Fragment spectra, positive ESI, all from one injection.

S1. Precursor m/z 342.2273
324.219;37,
306.206;105,
172.133;203 "C9H18NO2+",
170.117;21,
168.139;18,
154.123;999 "C9H16NO+",
140.107;52 "C8H14NO+",
137.096;29,
126.092;32,
125.096;40,
124.112;21,
112.076;55 "C6H10NO+",
109.102;68 "C8H13+",
97.102;38,
95.086;27,
93.071;25,
83.086;18,
81.071;27
Interpretation: Ion C18H32NO5+, likely [M+H]+ of C18H31NO5; structure open. Confidence 0.96. RT 451 s.
Chance of each structure for C18H31NO5 [M+H]+: O=C(O)CCCCCCCC(=O)NCC1(CC(=O)O)CCCCC1 (in silico) 12%; something else 88%

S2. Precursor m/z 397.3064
397.306;62 "precursor",
380.279;44,
379.295;91,
362.270;54 "C22H36NO3+",
361.286;144 "C22H37N2O2+",
227.212;167 "C13H27N2O+",
210.185;999 "C13H24NO+",
209.202;62 "C13H25N2+",
196.171;44 "C12H22NO+",
182.154;53 "C11H20NO+",
171.149;433 "C9H19N2O+",
154.123;662 "C9H16NO+",
151.076;47 "C9H11O2+",
149.060;57 "C9H9O2+",
109.102;94 "C8H13+",
107.086;58 "C8H11+",
95.086;60 "C7H11+",
81.071;40
Interpretation: Ion C22H41N2O4+, likely [M+H]+ of C22H40N2O4; structure open. Confidence 0.86. RT 501 s.

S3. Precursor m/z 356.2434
338.232;140,
320.223;202 "C19H30NO3+",
186.149;199 "C10H20NO2+",
172.133;280 "C9H18NO2+",
170.118;57 "C9H16NO2+",
168.139;566 "C10H18NO+",
158.118;293 "C8H16NO2+",
154.123;785 "C9H16NO+",
149.060;122 "C9H9O2+",
140.143;130 "C9H18N+",
140.107;999 "C8H14NO+",
130.087;214 "C6H12NO2+",
123.117;215 "C9H15+",
109.102;96 "C8H13+",
97.102;79 "C7H13+",
95.086;178 "C7H11+",
84.081;143 "C5H10N+",
81.070;135 "C6H9+"
Interpretation: Ion C19H34NO5+, likely [M+H]+ of C19H33NO5; structure open. Confidence 0.87. RT 455 s.

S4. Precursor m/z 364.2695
185.117;123 "C10H17O3+",
167.107;999 "C10H15O2+",
163.133;56 "C8H19O3+",
149.096;195 "C10H13O+",
139.112;178 "C9H15O+",
131.086;109 "C10H11+",
125.096;77 "C8H13O+",
123.081;33,
121.101;339 "C9H13+",
109.065;185 "C7H9O+",
107.086;211 "C8H11+",
97.102;38,
95.086;53 "C7H11+",
93.070;56 "C7H9+",
91.055;45 "C7H7+",
85.065;563 "C5H9O+",
81.071;52 "C6H9+",
79.055;40 "C6H7+"
Interpretation: Ion C18H38NO6+, likely [M+NH4]+ of C18H34O6; structure open. Confidence 0.99. RT 417 s.

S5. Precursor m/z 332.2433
296.230;53,
259.155;53 "C13H23O5+",
214.144;556 "C11H20NO3+",
170.118;999 "C9H16NO2+",
153.091;134 "C9H13O2+",
152.107;97 "C9H14NO+",
142.123;78 "C8H16NO+",
135.080;161 "C9H11O+",
125.096;185 "C8H13O+",
124.112;90 "C8H14N+",
109.101;34,
107.086;188 "C8H11+",
97.102;115 "C7H13+",
95.086;39,
93.070;41 "C7H9+",
83.086;40 "C6H11+",
81.071;41 "C6H9+",
79.055;54 "C6H7+"
Interpretation: Ion C17H34NO5+, likely [M+H]+ of C17H33NO5; structure open. Class: Fatty Acyls. Confidence 0.95. RT 479 s.
Chance of each structure for C17H33NO5 [M+H]+: CCCCOCCOCCOC(=O)CCCCCCCC(N)=O (in silico) 21%; something else 79%

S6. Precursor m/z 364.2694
323.080;88,
300.149;48,
295.086;47,
197.012;105,
185.117;149 "C10H17O3+",
167.107;999 "C10H15O2+",
163.133;43 "C8H19O3+",
149.096;193 "C10H13O+",
139.112;110 "C9H15O+",
131.085;76 "C10H11+",
125.096;106 "C8H13O+",
123.081;50 "C8H11O+",
121.101;236 "C9H13+",
109.065;153 "C7H9O+",
107.086;173 "C8H11+",
95.086;51 "C7H11+",
85.065;677 "C5H9O+",
81.070;48 "C6H9+"
Interpretation: Ion C18H38NO6+, likely [M+NH4]+ of C18H34O6; structure open. Confidence 0.99. RT 438 s.

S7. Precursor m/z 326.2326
308.221;35,
258.160;46,
202.097;53,
189.090;22,
172.133;452 "C9H18NO2+",
158.118;37,
156.138;25,
154.123;999 "C9H16NO+",
149.060;213 "C9H9O2+",
143.070;56 "C7H11O3+",
140.107;57 "C8H14NO+",
137.097;32,
119.086;27,
109.102;136 "C8H13+",
99.045;32,
95.086;35,
93.071;28,
81.070;26
Interpretation: Ion formula C18H32NO4+; adduct and structure open. Confidence 1.00. RT 460 s.

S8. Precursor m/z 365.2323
365.232;897 "precursor",
347.222;583 "C21H31O4+",
315.196;441 "C20H27O3+",
227.180;192 "C17H23+",
161.132;314 "C12H17+",
155.070;262 "C8H11O3+",
153.055;224 "C8H9O3+",
147.117;999 "C11H15+",
145.102;202 "C11H13+",
133.101;315 "C10H13+",
125.096;291 "C8H13O+",
119.086;482 "C9H11+",
107.086;436 "C8H11+",
105.070;441 "C8H9+",
93.071;405 "C7H9+",
91.055;215 "C7H7+",
83.086;236 "C6H11+",
81.071;229 "C6H9+"
Interpretation: Ion formula C21H33O5+; adduct and structure open. Confidence 1.00. RT 491 s.

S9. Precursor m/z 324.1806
247.133;22,
186.113;35,
170.154;30,
169.086;999 "C9H13O3+",
151.075;863 "C9H11O2+",
141.091;24,
133.065;255 "C9H9O+",
125.060;192 "C7H9O2+",
123.081;109 "C8H11O+",
109.065;37,
107.086;26,
105.070;82 "C8H9+",
105.034;161 "C7H5O+",
101.060;32,
97.065;23,
95.086;57 "C7H11+",
93.070;21,
81.071;34
Interpretation: Ion C17H26NO5+, likely [M+NH4]+ of C17H22O5; structure open. Confidence 0.93. RT 521 s.

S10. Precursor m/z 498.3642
233.175;43 "C12H25O4+",
175.133;115 "C9H19O3+",
173.935;31,
173.118;41 "C9H17O3+",
164.042;29,
135.081;35,
117.091;287 "C6H13O2+",
115.076;999 "C6H11O2+",
99.081;29,
97.065;296 "C6H9O+",
89.060;26,
87.081;37,
85.066;29
Interpretation: Ion C24H52NO9+, likely [M+NH4]+ of C24H48O9; structure open. Confidence 0.92. RT 476 s.

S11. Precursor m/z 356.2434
338.231;140,
320.223;131 "C19H30NO3+",
188.129;158 "C9H18NO3+",
186.149;273 "C10H20NO2+",
172.134;230 "C9H18NO2+",
170.118;644 "C9H16NO2+",
169.122;219 "C10H17O2+",
168.138;767 "C10H18NO+",
154.123;999 "C9H16NO+",
151.112;691 "C10H15O+",
140.107;155 "C8H14NO+",
133.101;814 "C10H13+",
130.086;576 "C6H12NO2+",
128.071;112 "C6H10NO2+",
107.086;243 "C8H11+",
105.070;124 "C8H9+",
93.071;774 "C7H9+",
84.081;190 "C5H10N+"
Interpretation: Ion formula C19H34NO5+; adduct and structure open. Confidence 0.99. RT 403 s.

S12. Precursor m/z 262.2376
262.238;999 "precursor",
244.227;21 "C14H30NO2+",
214.217;435 "C13H28NO+",
122.081;71 "C4H12NO3+",
118.087;34 "C5H12NO2+",
104.071;5,
88.076;73 "C4H10NO+",
86.061;13,
85.102;9
Interpretation: Ion formula C14H32NO3+; adduct and structure open. Confidence 0.98. RT 434 s.

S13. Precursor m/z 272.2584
272.259;868 "precursor",
254.248;999 "C16H32NO+",
254.212;233,
236.201;27,
212.238;22,
208.205;59,
191.180;25,
135.117;26,
121.101;32,
109.102;48 "C8H13+",
104.071;186 "C4H10NO2+",
100.076;182 "C5H10NO+",
95.086;60 "C7H11+",
93.070;23,
88.076;25,
86.061;87 "C4H8NO+",
83.086;22,
81.071;42 "C6H9+"
Interpretation: Ion C16H34NO2+, likely [M+H]+ of C16H33NO2; structure open. Confidence 0.85. RT 529 s.

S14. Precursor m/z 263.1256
263.126;999 "precursor",
245.154;72,
245.118;80,
217.123;106,
203.107;64 "C13H15O2+",
159.118;41 "C12H15+",
153.052;555 "C6H10NaO3+",
145.101;47 "C11H13+",
143.086;53 "C11H11+",
133.102;48 "C10H13+",
131.086;38 "C10H11+",
123.081;45 "C8H11O+",
119.086;50 "C9H11+",
109.065;38 "C7H9O+",
105.070;47 "C8H9+",
101.060;99 "C5H9O2+",
93.070;51 "C7H9+",
81.070;51 "C6H9+"
Interpretation: Ion formula C13H20NaO4+; adduct and structure open. Another ion of the same compound would help confirm this. Confidence 0.98. RT 398 s.

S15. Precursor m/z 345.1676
345.168;999 "precursor",
327.194;14,
327.157;45 "C18H24NaO4+",
240.232;51,
226.216;67,
224.072;11,
207.099;142 "C10H16NaO3+",
165.090;21 "C8H14NaO2+",
161.058;12 "C8H10NaO2+",
147.081;11 "C10H11O+",
135.081;12 "C9H11O+",
133.102;12 "C10H13+",
109.065;11 "C7H9O+",
107.086;11 "C8H11+",
95.086;19 "C7H11+",
93.070;19 "C7H9+",
85.065;14 "C5H9O+",
81.070;13 "C6H9+"
Interpretation: Ion C18H26NaO5+, likely [M+Na]+ of C18H26O5; structure open. Confidence 0.97. RT 484 s.

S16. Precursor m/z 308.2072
291.182;60 "C14H27O6+",
273.170;283 "C14H25O5+",
265.188;34,
229.144;87 "C12H21O4+",
215.128;999 "C11H19O4+",
201.112;149,
199.133;88 "C11H19O3+",
197.117;196 "C11H17O3+",
189.112;35,
185.118;60,
154.123;51 "C9H16NO+",
125.096;101 "C8H13O+",
107.086;29,
103.076;96 "C5H11O2+",
99.044;54 "C5H7O2+",
97.102;76 "C7H13+",
83.086;37,
81.070;32
Interpretation: Ion C14H30NO6+, likely [M+NH4]+ of C14H26O6; structure open. Class: Hydroxy acids and derivatives. Confidence 0.98. RT 405 s.
Chance of each structure for C14H26O6 [M+NH4]+: COCCOCCOC(=O)CCCCCCCC(=O)O (in silico) 13%; something else 87%

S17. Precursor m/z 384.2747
366.270;41,
348.253;94,
201.112;167 "C10H17O4+",
182.154;47 "C11H20NO+",
172.133;280 "C9H18NO2+",
168.139;60 "C10H18NO+",
154.123;999 "C9H16NO+",
149.060;234 "C9H9O2+",
140.107;35,
137.096;31,
133.101;49 "C10H13+",
130.087;32,
109.102;70 "C8H13+",
107.086;44 "C8H11+",
105.034;147 "C7H5O+",
95.086;56 "C7H11+",
93.071;52 "C7H9+",
81.071;44 "C6H9+"
Interpretation: Ion C21H38NO5+, likely [M+H]+ of C21H37NO5; structure open. Confidence 0.92. RT 519 s.

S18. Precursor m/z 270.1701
253.144;472 "C14H21O4+",
252.197;295,
252.174;456,
235.170;557,
217.122;286 "C14H17O2+",
170.118;467 "C9H16NO2+",
149.060;712,
144.102;295,
126.091;399,
125.096;609 "C8H13O+",
109.102;290 "C8H13+",
107.086;460 "C8H11+",
105.034;334 "C7H5O+",
100.076;447,
97.102;999 "C7H13+",
95.086;364 "C7H11+",
83.086;459 "C6H11+",
81.070;355 "C6H9+"
Interpretation: Ion formula C14H24NO4+; adduct and structure open. Confidence 0.99. RT 443 s.

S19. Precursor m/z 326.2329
308.223;46 "C18H30NO3+",
196.139;17,
173.118;29,
172.133;413 "C9H18NO2+",
171.149;48,
158.118;20,
155.126;38,
155.107;18,
154.123;999 "C9H16NO+",
140.108;22,
137.097;48 "C9H13O+",
130.086;45 "C6H12NO2+",
119.086;39,
109.102;142 "C8H13+",
95.086;38,
93.070;31,
91.055;17,
89.060;18
Interpretation: Ion C18H32NO4+, likely [M+H]+ of C18H31NO4; structure open. Confidence 0.95. RT 400 s.

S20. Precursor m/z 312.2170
277.180;35,
172.134;164 "C9H18NO2+",
158.118;576 "C8H16NO2+",
155.107;30,
154.123;347 "C9H16NO+",
149.060;57 "C9H9O2+",
142.123;45 "C8H16NO+",
140.107;999 "C8H14NO+",
137.096;40,
123.081;62 "C8H11O+",
109.102;174 "C8H13+",
107.086;37,
103.076;178 "C5H11O2+",
97.102;70 "C7H13+",
95.086;239 "C7H11+",
93.070;32,
81.070;110 "C6H9+",
79.055;33
Interpretation: Ion formula C17H30NO4+; adduct and structure open. Confidence 1.00. RT 425 s.

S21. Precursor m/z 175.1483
175.148;999 "precursor",
157.102;51,
151.940;43,
147.117;270 "C11H15+",
147.081;50,
133.101;513 "C10H13+",
131.126;73,
131.086;51 "C10H11+",
129.070;31,
119.086;497 "C9H11+",
107.086;100 "C8H11+",
105.070;306 "C8H9+",
95.086;155 "C7H11+",
95.050;28,
93.070;187 "C7H9+",
91.055;221 "C7H7+",
81.071;182 "C6H9+",
79.055;53 "C6H7+"
Interpretation: Ion formula C13H19+; adduct and structure open. Possibly formed in the source. Confidence 1.00. RT 474 s.

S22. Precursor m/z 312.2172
294.221;100,
225.111;82,
184.134;69 "C10H18NO2+",
172.134;146 "C9H18NO2+",
158.118;619 "C8H16NO2+",
154.123;337 "C9H16NO+",
149.060;577 "C9H9O2+",
140.107;999 "C8H14NO+",
130.087;68 "C6H12NO2+",
129.055;115 "C6H9O3+",
112.076;99 "C6H10NO+",
109.102;155 "C8H13+",
107.086;184 "C8H11+",
100.076;119 "C5H10NO+",
97.102;113 "C7H13+",
95.086;238 "C7H11+",
82.066;336 "C5H8N+",
81.071;77 "C6H9+"
Interpretation: Ion formula C17H30NO4+; adduct and structure open. Confidence 1.00. RT 449 s.

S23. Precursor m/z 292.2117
199.133;999 "C11H19O3+",
184.133;30,
173.117;23,
155.107;20,
153.091;15,
152.107;11,
137.096;11,
119.086;10,
109.102;121 "C8H13+",
109.065;42 "C7H9O+",
107.086;52 "C8H11+",
103.076;41 "C5H11O2+",
95.086;54 "C7H11+",
81.071;113 "C6H9+",
79.055;22
Interpretation: Best ion formula, uncertain: C14H30NO5+. Confidence 0.69. RT 460 s.

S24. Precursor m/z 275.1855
257.154;14,
199.133;999 "C11H19O3+",
173.118;22,
155.107;15,
137.096;18,
119.086;31,
111.081;11,
109.102;253 "C8H13+",
103.076;35,
99.044;10,
95.086;24,
93.070;11,
91.055;21,
89.061;19,
85.065;10,
83.086;18,
81.071;37
Interpretation: Ion C14H27O5+, likely [M+H]+ of C14H26O5; structure open. Class: Fatty Acyls. Confidence 0.97. RT 448 s.

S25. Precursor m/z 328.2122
310.200;34,
292.191;111 "C17H26NO3+",
172.133;122 "C9H18NO2+",
166.099;116 "C10H14O2+•",
165.091;61 "C10H13O2+",
158.118;283 "C8H16NO2+",
154.123;468 "C9H16NO+",
147.080;107 "C10H11O+",
140.107;999 "C8H14NO+",
126.091;48 "C7H12NO+",
125.096;26,
123.081;67 "C8H11O+",
119.086;223 "C9H11+",
109.102;40 "C8H13+",
105.070;29,
97.102;77 "C7H13+",
95.086;133 "C7H11+",
81.070;29
Interpretation: Ion formula C17H30NO5+; adduct and structure open. Confidence 1.00. RT 392 s.

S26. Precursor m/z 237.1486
237.148;102 "precursor",
219.138;141 "C14H19O2+",
201.127;51 "C14H17O+",
192.147;79,
183.117;49 "C14H15+",
179.107;88 "C11H15O2+",
177.127;57 "C12H17O+",
161.096;61 "C11H13O+",
159.117;194 "C12H15+",
157.101;55 "C12H13+",
133.101;81 "C10H13+",
131.086;47 "C10H11+",
121.101;206 "C9H13+",
119.086;155 "C9H11+",
111.044;999 "C6H7O2+",
105.070;41 "C8H9+",
83.050;165,
81.071;72 "C6H9+"
Interpretation: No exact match. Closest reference: 7-methylidene-10-oxo-4-propan-2-ylundec-5-enoic acid, C=C(C=CC(CCC(=O)O)C(C)C)CCC(C)=O ([M+H]+ 253.1798), shifted by -16.0313 (-CH4). So [M+H]+ of C14H20O3. The formula is firmer than the structure. RT 407 s.

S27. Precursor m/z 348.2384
186.113;23,
169.086;555 "C9H13O3+",
163.133;580 "C8H19O3+",
151.075;573 "C9H11O2+",
141.091;18,
133.065;154 "C9H9O+",
125.060;146 "C7H9O2+",
123.081;90 "C8H11O+",
113.060;999 "C6H9O2+",
109.065;30,
107.086;21,
107.071;145 "C4H11O3+",
105.070;74 "C8H9+",
101.096;32,
97.065;22,
95.086;46 "C7H11+",
89.060;110 "C4H9O2+",
81.070;18
Interpretation: Ion C17H34NO6+, likely [M+NH4]+ of C17H30O6; structure open. Confidence 0.96. RT 496 s.

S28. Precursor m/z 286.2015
269.175;196 "C15H25O4+",
251.165;162 "C15H23O3+",
233.154;905 "C15H21O2+",
215.143;235 "C15H19O+",
197.133;220 "C15H17+",
193.123;192 "C12H17O2+",
191.107;120 "C12H15O2+",
187.149;154 "C14H19+",
177.091;254,
173.133;999 "C13H17+",
171.117;140 "C13H15+",
159.081;122,
133.101;261 "C10H13+",
131.086;121 "C10H11+",
123.117;132 "C9H15+",
119.086;193 "C9H11+",
107.086;113 "C8H11+",
95.086;149 "C7H11+"
Interpretation: Ion formula C15H28NO4+; adduct and structure open. Confidence 1.00. RT 390 s.

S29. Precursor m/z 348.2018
169.086;195 "C9H13O3+",
163.133;197 "C8H19O3+",
151.075;190 "C9H11O2+",
133.065;57 "C9H9O+",
125.060;40 "C7H9O2+",
123.081;28,
113.060;999 "C6H9O2+",
109.065;10,
107.071;50 "C4H11O3+",
105.071;25,
95.086;17,
89.060;41 "C4H9O2+"
Interpretation: Best ion formula, uncertain: C16H30NO7+. Confidence 0.76. RT 499 s.

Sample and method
MS platform: Q Exactive
Run type: blank
Dataset: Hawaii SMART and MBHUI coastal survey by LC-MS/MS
